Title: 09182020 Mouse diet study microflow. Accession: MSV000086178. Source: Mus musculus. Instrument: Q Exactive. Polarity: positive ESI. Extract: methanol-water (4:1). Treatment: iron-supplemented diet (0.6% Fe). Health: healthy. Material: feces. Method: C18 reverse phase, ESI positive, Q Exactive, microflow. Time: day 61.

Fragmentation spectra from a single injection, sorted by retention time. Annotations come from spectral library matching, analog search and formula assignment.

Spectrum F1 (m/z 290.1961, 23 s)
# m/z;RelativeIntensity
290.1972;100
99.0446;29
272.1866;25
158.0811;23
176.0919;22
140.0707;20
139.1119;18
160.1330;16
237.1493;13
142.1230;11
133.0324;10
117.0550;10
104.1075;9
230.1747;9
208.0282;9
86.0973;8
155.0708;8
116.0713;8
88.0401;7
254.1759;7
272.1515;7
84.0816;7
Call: Best ion formula, uncertain: C14H28NO5+.
Peaks: 84.0816 = C5H10N+; 86.0973 = C5H12N+; 88.0401 = C3H6NO2+; 99.0446 = C5H7O2+; 104.1075 = C5H14NO+; 116.0713 = C5H10NO2+; 117.0550 = C5H9O3+; 139.1119 = C9H15O+; 140.0707 = C7H10NO2+; 142.1230 = C8H16NO+; 155.0708 = C8H11O3+; 158.0811 = C7H12NO3+; 160.1330 = C8H18NO2+; 176.0919 = C7H14NO4+; 230.1747 = C12H24NO3+; 237.1493 = C14H21O3+; 254.1759 = C14H24NO3+; 272.1866 = C14H26NO4+; 290.1972 = C14H28NO5+ precursor

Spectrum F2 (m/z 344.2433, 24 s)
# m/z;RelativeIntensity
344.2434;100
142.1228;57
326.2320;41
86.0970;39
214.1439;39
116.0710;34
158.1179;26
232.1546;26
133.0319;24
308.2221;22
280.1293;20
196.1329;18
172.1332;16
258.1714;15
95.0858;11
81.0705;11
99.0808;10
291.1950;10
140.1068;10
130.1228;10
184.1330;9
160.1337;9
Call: The ion is C18H34NO5+.
Peaks: 81.0705 = C6H9+; 86.0970 = C5H12N+; 95.0858 = C7H11+; 99.0808 = C6H11O+; 116.0710 = C5H10NO2+; 130.1228 = C7H16NO+; 140.1068 = C8H14NO+; 142.1228 = C8H16NO+; 158.1179 = C8H16NO2+; 160.1337 = C8H18NO2+; 172.1332 = C9H18NO2+; 184.1330 = C10H18NO2+; 196.1329 = C11H18NO2+; 214.1439 = C11H20NO3+; 232.1546 = C11H22NO4+; 258.1714 = C13H24NO4+; 308.2221 = C18H30NO3+; 344.2434 = C18H34NO5+ precursor

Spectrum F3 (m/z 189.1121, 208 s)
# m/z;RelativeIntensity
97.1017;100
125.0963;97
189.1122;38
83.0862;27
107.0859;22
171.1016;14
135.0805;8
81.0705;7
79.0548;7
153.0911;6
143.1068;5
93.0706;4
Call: Level 2: Azelaic acid | C9H16O4 | [M+H]+ | O=C(O)CCCCCCCC(=O)O.
Peaks: 79.0548 = C6H7+; 81.0705 = C6H9+; 83.0862 = C6H11+; 93.0706 = C7H9+; 97.1017 = C7H13+; 107.0859 = C8H11+; 125.0963 = C8H13O+; 135.0805 = C9H11O+; 143.1068 = C8H15O2+; 153.0911 = C9H13O2+; 171.1016 = C9H15O3+; 189.1122 = C9H17O4+ precursor

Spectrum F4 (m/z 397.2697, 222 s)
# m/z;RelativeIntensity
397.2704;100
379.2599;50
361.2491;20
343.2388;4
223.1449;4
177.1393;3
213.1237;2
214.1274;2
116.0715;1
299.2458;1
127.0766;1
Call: The ion is C21H37N2O5+.
Peaks: 177.1393 = C11H17N2+; 213.1237 = C10H17N2O3+; 223.1449 = C12H19N2O2+; 343.2388 = C21H31N2O2+; 361.2491 = C21H33N2O3+; 379.2599 = C21H35N2O4+; 397.2704 = C21H37N2O5+ precursor

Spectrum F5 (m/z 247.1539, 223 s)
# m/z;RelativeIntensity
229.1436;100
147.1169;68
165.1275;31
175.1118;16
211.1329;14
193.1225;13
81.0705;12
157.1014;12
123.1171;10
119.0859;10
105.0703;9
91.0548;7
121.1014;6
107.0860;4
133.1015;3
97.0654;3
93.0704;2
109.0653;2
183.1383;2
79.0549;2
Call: Likely formula C12H22O5 ([M+H]+, ion C12H23O5+).
Peaks: 81.0705 = C6H9+; 91.0548 = C7H7+; 105.0703 = C8H9+; 107.0860 = C8H11+; 119.0859 = C9H11+; 123.1171 = C9H15+; 147.1169 = C11H15+; 157.1014 = C12H13+; 165.1275 = C11H17O+; 175.1118 = C12H15O+; 193.1225 = C12H17O2+; 211.1329 = C12H19O3+; 229.1436 = C12H21O4+
Possible structures for C12H22O5 [M+H]+ (probability): 43% 3-hydroxydodecanedioic acid, O=C(O)CCCCCCCCC(O)CC(=O)O; 8% 6-hydroxydodecanedioic acid, O=C(O)CCCCCC(O)CCCCC(=O)O; 5% 5-hydroxydodecanedioic acid, O=C(O)CCCCCCC(O)CCCC(=O)O; 44% none of these

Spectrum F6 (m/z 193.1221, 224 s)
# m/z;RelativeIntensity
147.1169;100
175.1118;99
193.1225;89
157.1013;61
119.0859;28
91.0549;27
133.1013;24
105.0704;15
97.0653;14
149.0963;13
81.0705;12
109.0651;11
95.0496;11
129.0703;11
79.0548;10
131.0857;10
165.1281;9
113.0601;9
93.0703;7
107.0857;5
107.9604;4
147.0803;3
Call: The ion is C12H17O2+.
Peaks: 79.0548 = C6H7+; 81.0705 = C6H9+; 91.0549 = C7H7+; 93.0703 = C7H9+; 95.0496 = C6H7O+; 97.0653 = C6H9O+; 105.0704 = C8H9+; 107.0857 = C8H11+; 109.0651 = C7H9O+; 113.0601 = C6H9O2+; 119.0859 = C9H11+; 129.0703 = C10H9+; 131.0857 = C10H11+; 133.1013 = C10H13+; 147.1169 = C11H15+; 149.0963 = C10H13O+; 157.1013 = C12H13+; 165.1281 = C11H17O+; 175.1118 = C12H15O+; 193.1225 = C12H17O2+ precursor

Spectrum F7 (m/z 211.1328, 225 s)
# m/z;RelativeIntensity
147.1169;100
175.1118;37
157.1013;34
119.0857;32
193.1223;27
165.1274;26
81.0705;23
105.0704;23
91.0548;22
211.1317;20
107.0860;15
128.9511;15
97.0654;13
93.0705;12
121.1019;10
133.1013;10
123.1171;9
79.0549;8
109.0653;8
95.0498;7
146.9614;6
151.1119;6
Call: The ion is C12H19O3+. Possibly formed in the source.
Peaks: 79.0549 = C6H7+; 81.0705 = C6H9+; 91.0548 = C7H7+; 93.0705 = C7H9+; 95.0498 = C6H7O+; 97.0654 = C6H9O+; 105.0704 = C8H9+; 107.0860 = C8H11+; 109.0653 = C7H9O+; 119.0857 = C9H11+; 123.1171 = C9H15+; 133.1013 = C10H13+; 147.1169 = C11H15+; 151.1119 = C10H15O+; 157.1013 = C12H13+; 165.1274 = C11H17O+; 175.1118 = C12H15O+; 193.1223 = C12H17O2+; 211.1317 = C12H19O3+ precursor

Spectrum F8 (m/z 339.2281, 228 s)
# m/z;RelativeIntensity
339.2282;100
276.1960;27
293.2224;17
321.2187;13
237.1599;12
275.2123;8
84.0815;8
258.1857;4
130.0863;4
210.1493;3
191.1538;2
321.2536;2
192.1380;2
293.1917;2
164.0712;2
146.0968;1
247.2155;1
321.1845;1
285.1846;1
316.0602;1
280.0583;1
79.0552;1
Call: Likely formula C18H30N2O4 ([M+H]+, ion C18H31N2O4+).
Peaks: 79.0552 = C6H7+; 84.0815 = C5H10N+; 130.0863 = C6H12NO2+; 146.0968 = C10H12N+; 164.0712 = C9H10NO2+; 191.1538 = C12H19N2+; 192.1380 = C12H18NO+; 210.1493 = C12H20NO2+; 237.1599 = C13H21N2O2+; 258.1857 = C17H24NO+; 275.2123 = C17H27N2O+; 276.1960 = C17H26NO2+; 293.2224 = C17H29N2O2+; 321.2187 = C18H29N2O3+; 339.2282 = C18H31N2O4+ precursor

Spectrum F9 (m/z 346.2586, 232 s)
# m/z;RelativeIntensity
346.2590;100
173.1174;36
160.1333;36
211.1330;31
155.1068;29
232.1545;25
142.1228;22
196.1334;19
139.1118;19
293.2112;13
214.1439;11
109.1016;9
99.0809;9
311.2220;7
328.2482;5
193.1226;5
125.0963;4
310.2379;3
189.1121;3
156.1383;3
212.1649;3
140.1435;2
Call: Likely formula C18H35NO5 ([M+H]+, ion C18H36NO5+).
Peaks: 99.0809 = C6H11O+; 109.1016 = C8H13+; 125.0963 = C8H13O+; 139.1118 = C9H15O+; 140.1435 = C9H18N+; 142.1228 = C8H16NO+; 155.1068 = C9H15O2+; 156.1383 = C9H18NO+; 160.1333 = C8H18NO2+; 173.1174 = C9H17O3+; 189.1121 = C9H17O4+; 212.1649 = C12H22NO2+; 214.1439 = C11H20NO3+; 232.1545 = C11H22NO4+; 293.2112 = C18H29O3+; 310.2379 = C18H32NO3+; 311.2220 = C18H31O4+; 328.2482 = C18H34NO4+; 346.2590 = C18H36NO5+ precursor

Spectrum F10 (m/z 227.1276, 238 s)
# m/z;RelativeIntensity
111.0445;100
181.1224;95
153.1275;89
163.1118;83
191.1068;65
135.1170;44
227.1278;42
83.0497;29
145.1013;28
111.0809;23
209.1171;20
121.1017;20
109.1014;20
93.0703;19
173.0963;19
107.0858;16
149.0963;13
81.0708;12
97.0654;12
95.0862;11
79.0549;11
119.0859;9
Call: Likely formula C12H18O4 ([M+H]+, ion C12H19O4+).
Peaks: 79.0549 = C6H7+; 81.0708 = C6H9+; 83.0497 = C5H7O+; 93.0703 = C7H9+; 95.0862 = C7H11+; 97.0654 = C6H9O+; 107.0858 = C8H11+; 109.1014 = C8H13+; 111.0445 = C6H7O2+; 111.0809 = C7H11O+; 119.0859 = C9H11+; 135.1170 = C10H15+; 145.1013 = C11H13+; 149.0963 = C10H13O+; 153.1275 = C10H17O+; 163.1118 = C11H15O+; 173.0963 = C12H13O+; 181.1224 = C11H17O2+; 191.1068 = C12H15O2+; 209.1171 = C12H17O3+; 227.1278 = C12H19O4+ precursor

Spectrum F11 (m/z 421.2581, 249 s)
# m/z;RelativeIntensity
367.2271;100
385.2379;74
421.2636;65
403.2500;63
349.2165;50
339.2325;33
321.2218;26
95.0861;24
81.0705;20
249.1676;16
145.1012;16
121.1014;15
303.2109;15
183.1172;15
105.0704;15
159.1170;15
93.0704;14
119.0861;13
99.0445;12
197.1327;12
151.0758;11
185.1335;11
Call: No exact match. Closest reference: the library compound, CC(CCC(=O)O)C1CCC2C3C(=O)C(O)C4CC(O)CCC4(C)C3CCC12C ([M+H]+ 407.2792), shifted by +13.9793 (+O -H2). Likely C24H36O6, observed as [M+H]+. The scaffold is a hypothesis.
Peaks: 81.0705 = C6H9+; 93.0704 = C7H9+; 95.0861 = C7H11+; 105.0704 = C8H9+; 119.0861 = C9H11+; 145.1012 = C11H13+; 159.1170 = C12H15+; 183.1172 = C14H15+; 185.1335 = C14H17+; 197.1327 = C15H17+; 321.2218 = C23H29O+; 339.2325 = C23H31O2+; 349.2165 = C24H29O2+; 367.2271 = C24H31O3+; 385.2379 = C24H33O4+; 403.2500 = C24H35O5+; 421.2636 = C24H37O6+ precursor

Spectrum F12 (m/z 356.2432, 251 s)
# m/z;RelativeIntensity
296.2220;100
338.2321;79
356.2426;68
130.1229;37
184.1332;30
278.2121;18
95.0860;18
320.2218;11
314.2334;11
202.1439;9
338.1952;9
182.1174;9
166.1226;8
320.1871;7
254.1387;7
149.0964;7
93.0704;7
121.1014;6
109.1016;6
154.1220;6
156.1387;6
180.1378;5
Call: The ion is C19H34NO5+.
Peaks: 93.0704 = C7H9+; 95.0860 = C7H11+; 109.1016 = C8H13+; 130.1229 = C7H16NO+; 149.0964 = C10H13O+; 156.1387 = C9H18NO+; 166.1226 = C10H16NO+; 180.1378 = C11H18NO+; 182.1174 = C10H16NO2+; 184.1332 = C10H18NO2+; 202.1439 = C10H20NO3+; 254.1387 = C13H20NO4+; 278.2121 = C17H28NO2+; 296.2220 = C17H30NO3+; 314.2334 = C17H32NO4+; 320.2218 = C19H30NO3+; 356.2426 = C19H34NO5+ precursor

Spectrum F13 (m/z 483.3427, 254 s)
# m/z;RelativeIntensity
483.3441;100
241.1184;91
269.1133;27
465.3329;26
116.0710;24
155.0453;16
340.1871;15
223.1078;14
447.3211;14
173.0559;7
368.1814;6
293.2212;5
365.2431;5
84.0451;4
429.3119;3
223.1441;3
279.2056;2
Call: The ion is C26H47N2O6+.
Peaks: 84.0451 = C4H6NO+; 116.0710 = C5H10NO2+; 155.0453 = C6H7N2O3+; 173.0559 = C6H9N2O4+; 223.1078 = C11H15N2O3+; 241.1184 = C11H17N2O4+; 269.1133 = C12H17N2O5+; 465.3329 = C26H45N2O5+; 483.3441 = C26H47N2O6+ precursor
Possible structures for C26H46N2O6 [M+H]+ (probability): 11% COC(C(=O)NC1CCCCN(CCC2CCCCC2)C1=O)C(O)C(O)C(O)C=CC(C)(C)C (in silico); 89% none of these

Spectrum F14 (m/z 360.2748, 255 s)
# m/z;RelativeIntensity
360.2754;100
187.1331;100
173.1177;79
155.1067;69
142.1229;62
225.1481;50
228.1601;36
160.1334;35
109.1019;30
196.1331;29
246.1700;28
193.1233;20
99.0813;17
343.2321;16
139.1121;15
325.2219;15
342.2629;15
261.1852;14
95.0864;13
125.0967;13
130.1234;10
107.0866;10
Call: Likely formula C19H37NO5 ([M+H]+, ion C19H38NO5+).
Peaks: 95.0864 = C7H11+; 99.0813 = C6H11O+; 107.0866 = C8H11+; 109.1019 = C8H13+; 125.0967 = C8H13O+; 130.1234 = C7H16NO+; 139.1121 = C9H15O+; 142.1229 = C8H16NO+; 155.1067 = C9H15O2+; 160.1334 = C8H18NO2+; 173.1177 = C9H17O3+; 187.1331 = C10H19O3+; 193.1233 = C12H17O2+; 196.1331 = C11H18NO2+; 228.1601 = C12H22NO3+; 246.1700 = C12H24NO4+; 261.1852 = C17H25O2+; 360.2754 = C19H38NO5+ precursor

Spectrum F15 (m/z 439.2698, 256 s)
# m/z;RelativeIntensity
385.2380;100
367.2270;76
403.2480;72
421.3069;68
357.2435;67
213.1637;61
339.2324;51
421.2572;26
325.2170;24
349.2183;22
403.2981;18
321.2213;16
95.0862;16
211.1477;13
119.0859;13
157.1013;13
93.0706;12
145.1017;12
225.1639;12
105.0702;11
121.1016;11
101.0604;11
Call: Likely formula C24H38O7 ([M+H]+, ion C24H39O7+).
Peaks: 93.0706 = C7H9+; 95.0862 = C7H11+; 101.0604 = C5H9O2+; 105.0702 = C8H9+; 119.0859 = C9H11+; 145.1017 = C11H13+; 157.1013 = C12H13+; 213.1637 = C16H21+; 225.1639 = C17H21+; 321.2213 = C23H29O+; 325.2170 = C22H29O2+; 339.2324 = C23H31O2+; 349.2183 = C24H29O2+; 357.2435 = C23H33O3+; 367.2270 = C24H31O3+; 385.2380 = C24H33O4+; 403.2480 = C24H35O5+

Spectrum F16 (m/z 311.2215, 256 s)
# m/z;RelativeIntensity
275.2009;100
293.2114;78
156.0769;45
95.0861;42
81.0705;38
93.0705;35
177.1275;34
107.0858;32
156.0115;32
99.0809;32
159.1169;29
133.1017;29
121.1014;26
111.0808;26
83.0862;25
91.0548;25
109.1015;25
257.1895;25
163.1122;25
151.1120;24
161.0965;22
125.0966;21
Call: The ion is C18H31O4+. Likely class: Fatty Acyls.
Peaks: 81.0705 = C6H9+; 83.0862 = C6H11+; 91.0548 = C7H7+; 93.0705 = C7H9+; 95.0861 = C7H11+; 99.0809 = C6H11O+; 107.0858 = C8H11+; 109.1015 = C8H13+; 111.0808 = C7H11O+; 125.0966 = C8H13O+; 133.1017 = C10H13+; 151.1120 = C10H15O+; 159.1169 = C12H15+; 161.0965 = C11H13O+; 163.1122 = C11H15O+; 177.1275 = C12H17O+; 275.2009 = C18H27O2+; 293.2114 = C18H29O3+

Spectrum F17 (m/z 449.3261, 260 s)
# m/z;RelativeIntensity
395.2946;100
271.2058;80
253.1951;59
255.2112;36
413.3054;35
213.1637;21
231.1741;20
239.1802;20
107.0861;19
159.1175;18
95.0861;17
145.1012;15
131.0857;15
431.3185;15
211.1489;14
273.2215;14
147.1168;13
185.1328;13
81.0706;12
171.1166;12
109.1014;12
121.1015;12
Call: The ion is C27H45O5+. Likely class: Steroids and steroid derivatives.
Peaks: 81.0706 = C6H9+; 95.0861 = C7H11+; 107.0861 = C8H11+; 109.1014 = C8H13+; 131.0857 = C10H11+; 145.1012 = C11H13+; 147.1168 = C11H15+; 159.1175 = C12H15+; 171.1166 = C13H15+; 185.1328 = C14H17+; 211.1489 = C16H19+; 213.1637 = C16H21+; 231.1741 = C16H23O+; 239.1802 = C18H23+; 255.2112 = C19H27+; 271.2058 = C19H27O+; 273.2215 = C19H29O+; 395.2946 = C27H39O2+; 413.3054 = C27H41O3+
Possible structures (probability): 17% CC(CCC(O)C(C)C1C(O)CC2C3C(O)CC4CC(O)CCC4(C)C3CCC21C)C(=O)O as [M+H-H2O]+; 9% CC(CCC(O)C(C)C1CCC2C3C(O)CC4CC(O)CCC4(C)C3CC(O)C12C)C(=O)O as [M+H-H2O]+; 3% CC1CCC(C(C)C2CCC3C4C(O)CC5CC(O)CCC5(C)C4CC(O)C23C)OC1=O as [M+H]+; 3% CC(CCC(O)C(C)C(=O)O)C1C(O)CC2C3C(O)CC4CC(O)CCC4(C)C3CCC21C as [M+H-H2O]+; 68% none of these

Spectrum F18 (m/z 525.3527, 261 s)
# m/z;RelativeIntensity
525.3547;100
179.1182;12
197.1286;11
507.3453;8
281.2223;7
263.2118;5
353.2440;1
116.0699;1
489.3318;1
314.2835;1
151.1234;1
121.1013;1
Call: Level 4: C28H48N2O7 | [M+H]+.
Peaks: 116.0699 = C5H10NO2+; 151.1234 = C9H15N2+; 179.1182 = C10H15N2O+; 197.1286 = C10H17N2O2+; 263.2118 = C16H27N2O+; 281.2223 = C16H29N2O2+; 353.2440 = C19H33N2O4+; 507.3453 = C28H47N2O6+; 525.3547 = C28H49N2O7+ precursor

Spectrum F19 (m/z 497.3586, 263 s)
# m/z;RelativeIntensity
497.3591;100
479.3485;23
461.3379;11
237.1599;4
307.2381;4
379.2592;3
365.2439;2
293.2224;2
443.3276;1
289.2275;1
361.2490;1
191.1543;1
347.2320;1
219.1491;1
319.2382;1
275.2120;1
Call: Likely formula C27H48N2O6 ([M+H]+, ion C27H49N2O6+).
Peaks: 191.1543 = C12H19N2+; 237.1599 = C13H21N2O2+; 289.2275 = C18H29N2O+; 293.2224 = C17H29N2O2+; 307.2381 = C18H31N2O2+; 365.2439 = C20H33N2O4+; 379.2592 = C21H35N2O4+; 443.3276 = C27H43N2O3+; 461.3379 = C27H45N2O4+; 479.3485 = C27H47N2O5+; 497.3591 = C27H49N2O6+ precursor

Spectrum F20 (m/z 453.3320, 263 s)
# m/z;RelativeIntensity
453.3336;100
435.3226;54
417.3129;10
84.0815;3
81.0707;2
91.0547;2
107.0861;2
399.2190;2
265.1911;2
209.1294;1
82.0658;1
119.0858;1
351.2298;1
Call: Best ion formula, uncertain: C25H45N2O5+.
Peaks: 81.0707 = C6H9+; 84.0815 = C5H10N+; 417.3129 = C25H41N2O3+; 435.3226 = C25H43N2O4+; 453.3336 = C25H45N2O5+ precursor

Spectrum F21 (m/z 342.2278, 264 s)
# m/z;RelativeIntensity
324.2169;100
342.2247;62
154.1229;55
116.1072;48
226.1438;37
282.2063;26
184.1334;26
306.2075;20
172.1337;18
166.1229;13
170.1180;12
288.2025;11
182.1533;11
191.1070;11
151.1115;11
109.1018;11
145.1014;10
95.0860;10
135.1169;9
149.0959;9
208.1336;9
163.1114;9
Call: Not annotated.

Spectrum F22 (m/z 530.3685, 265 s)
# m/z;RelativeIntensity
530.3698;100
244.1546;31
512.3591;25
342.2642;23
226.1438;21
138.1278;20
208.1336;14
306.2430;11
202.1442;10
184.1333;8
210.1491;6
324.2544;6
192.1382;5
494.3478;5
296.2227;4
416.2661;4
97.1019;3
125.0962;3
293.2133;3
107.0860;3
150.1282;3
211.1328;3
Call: Best ion formula, uncertain: C28H52NO8+.
Peaks: 97.1019 = C7H13+; 107.0860 = C8H11+; 125.0962 = C8H13O+; 138.1278 = C9H16N+; 150.1282 = C10H16N+; 184.1333 = C10H18NO2+; 192.1382 = C12H18NO+; 202.1442 = C10H20NO3+; 208.1336 = C12H18NO2+; 210.1491 = C12H20NO2+; 211.1328 = C12H19O3+; 226.1438 = C12H20NO3+; 244.1546 = C12H22NO4+; 296.2227 = C17H30NO3+; 306.2430 = C19H32NO2+; 324.2544 = C19H34NO3+; 342.2642 = C19H36NO4+; 416.2661 = C21H38NO7+; 494.3478 = C28H48NO6+; 512.3591 = C28H50NO7+; 530.3698 = C28H52NO8+ precursor

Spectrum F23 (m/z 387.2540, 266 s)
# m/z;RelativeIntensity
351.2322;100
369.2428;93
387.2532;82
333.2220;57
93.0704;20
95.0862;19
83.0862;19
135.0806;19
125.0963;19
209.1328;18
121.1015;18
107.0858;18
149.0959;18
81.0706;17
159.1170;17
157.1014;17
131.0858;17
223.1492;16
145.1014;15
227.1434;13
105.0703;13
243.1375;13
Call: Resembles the [M+H-H2O]+ spectrum of FA 18:2;O3 (m/z 311.2217); the precursor differs by +C6H4. Ion formula C24H35O4+. The link is tentative.
Peaks: 81.0706 = C6H9+; 83.0862 = C6H11+; 93.0704 = C7H9+; 95.0862 = C7H11+; 105.0703 = C8H9+; 107.0858 = C8H11+; 125.0963 = C8H13O+; 131.0858 = C10H11+; 135.0806 = C9H11O+; 145.1014 = C11H13+; 149.0959 = C10H13O+; 157.1014 = C12H13+; 159.1170 = C12H15+; 209.1328 = C16H17+; 223.1492 = C17H19+; 227.1434 = C16H19O+; 333.2220 = C24H29O+; 351.2322 = C24H31O2+; 369.2428 = C24H33O3+; 387.2532 = C24H35O4+ precursor

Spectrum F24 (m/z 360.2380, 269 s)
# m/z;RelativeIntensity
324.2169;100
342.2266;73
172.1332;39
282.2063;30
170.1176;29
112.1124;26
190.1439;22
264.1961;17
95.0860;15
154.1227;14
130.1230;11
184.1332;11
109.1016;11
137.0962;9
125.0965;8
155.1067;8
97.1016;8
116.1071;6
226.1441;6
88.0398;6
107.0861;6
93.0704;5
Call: Likely formula C18H33NO6 ([M+H]+, ion C18H34NO6+).
Peaks: 88.0398 = C3H6NO2+; 93.0704 = C7H9+; 95.0860 = C7H11+; 97.1016 = C7H13+; 107.0861 = C8H11+; 109.1016 = C8H13+; 112.1124 = C7H14N+; 116.1071 = C6H14NO+; 125.0965 = C8H13O+; 130.1230 = C7H16NO+; 137.0962 = C9H13O+; 154.1227 = C9H16NO+; 155.1067 = C9H15O2+; 170.1176 = C9H16NO2+; 172.1332 = C9H18NO2+; 184.1332 = C10H18NO2+; 190.1439 = C9H20NO3+; 226.1441 = C12H20NO3+; 264.1961 = C16H26NO2+; 282.2063 = C16H28NO3+; 324.2169 = C18H30NO4+

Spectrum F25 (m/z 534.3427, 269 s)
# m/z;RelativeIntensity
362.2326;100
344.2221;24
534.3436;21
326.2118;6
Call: C30H48NO7+ fits the precursor and fragments; [M+H]+ of C30H47NO7. Structure not assigned.
Peaks: 326.2118 = C21H28NO2+; 344.2221 = C21H30NO3+; 362.2326 = C21H32NO4+; 534.3436 = C30H48NO7+ precursor
